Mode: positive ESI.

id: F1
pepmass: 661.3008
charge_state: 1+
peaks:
- [661.2925, 91, "C32H38FN10O5+ (precursor)"]
- [659.2755, 150]
- [644.2931, 525, "C32H37FN10O4+•"]
- [643.2903, 999, "C32H36FN10O4+ loss of H2O"]
- [621.3073, 192]
- [577.5066, 79]
- [559.5333, 91]
- [523.4564, 93]
- [510.1833, 147]
- [499.3307, 79]
- [479.2756, 82]
- [467.4124, 82]
- [453.1147, 78]
- [433.1571, 91]
- [271.2025, 85]
- [227.2374, 96]
- [223.0496, 83]
- [217.0780, 95]
- [201.0733, 83]
- [192.1238, 88]
- [191.1029, 113]
- [186.1205, 86]
- [184.0702, 327]
- [178.0898, 154, "C10H11FN2+•"]
- [177.1117, 92]
- [177.0898, 160]
- [158.9689, 79]
- [147.0162, 78]
Result: C32H38FN10O5+ fits the precursor and fragments; [M+H]+ of C32H37FN10O5. Structure not assigned. Observed at 9.7 min.

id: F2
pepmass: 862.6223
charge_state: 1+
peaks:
- [858.6271, 49]
- [845.6154, 72]
- [844.6121, 117, "C46H86NO12+ loss of H2O"]
- [795.5909, 52]
- [794.5167, 73]
- [725.5790, 56]
- [683.5791, 66]
- [682.5614, 56, "C40H76NO7+ loss of C6H12O6"]
- [590.5602, 42]
- [539.5234, 48]
- [538.5159, 68, "C34H68NO3+"]
- [522.5068, 52]
- [522.2207, 49]
- [521.5103, 472]
- [520.5076, 999, "C34H66NO2+"]
- [503.5038, 208]
- [502.4980, 208, "C34H64NO+"]
- [490.1346, 45]
- [327.1806, 42]
- [295.9013, 44]
- [282.2774, 131, "C18H36NO+"]
- [266.2658, 42]
- [265.2708, 169]
- [264.2669, 758, "C18H34N+"]
- [256.2646, 71, "C16H34NO+"]
- [226.9472, 45]
- [168.0739, 45]
- [137.1324, 43]
Result: C46H87NO13, [M+H]+: Hex2Cer 18:1;O2/16:0 or an isomer (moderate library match). Belongs to dihexosylceramide. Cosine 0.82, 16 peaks. Observed at 10.4 min.

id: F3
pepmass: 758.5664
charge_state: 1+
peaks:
- [758.5574, 50]
- [755.5323, 43]
- [696.4578, 96]
- [696.1674, 50]
- [571.4777, 45]
- [550.5035, 42]
- [402.2713, 90]
- [401.2678, 218]
- [379.2782, 45]
- [378.2711, 140]
- [377.2715, 61]
- [346.3218, 47]
- [317.2061, 43]
- [256.0758, 53]
- [254.8525, 45]
- [204.0823, 55]
- [203.1876, 42]
- [186.0734, 50]
- [185.0783, 94]
- [184.0732, 999]
- [155.0212, 47]
- [146.9809, 108]
- [131.0714, 40]
- [125.9605, 45]
- [86.0967, 53, "C5H12N+"]
Result: Lipid PC 34:2 (C42H80NO8P, [M+H]+); chains and positions are not fixed. Observed at 8.0 min.

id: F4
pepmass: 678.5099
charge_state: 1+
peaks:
- [509.2551, 47]
- [495.3946, 55]
- [427.1711, 53]
- [411.2411, 61]
- [397.2446, 57]
- [375.2009, 64]
- [353.3098, 50]
- [353.2630, 566]
- [351.3118, 62]
- [350.2932, 48]
- [350.2506, 58]
- [350.2209, 77]
- [349.2692, 72]
- [349.2111, 97]
- [347.2510, 45]
- [346.1332, 71]
- [345.2314, 44]
- [331.2152, 46]
- [313.2883, 48, "C23H37+"]
- [313.0245, 47]
- [227.1209, 46]
- [186.1072, 56]
- [185.0775, 146]
- [184.0733, 999]
- [178.0205, 64]
- [129.1486, 61]
- [124.9985, 62]
- [79.9821, 58]
Result: [M+H]+ of PC 28:0, C36H72NO8P (rule-based lipid annotation). Observed at 8.4 min.

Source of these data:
Species: Homo sapiens
Acquired on: maXis
This injection: method: C18 reversed-phase, positive ESI, maXis qTOF; material: sputum
Title: Cross Sectional CF Sputum Samples
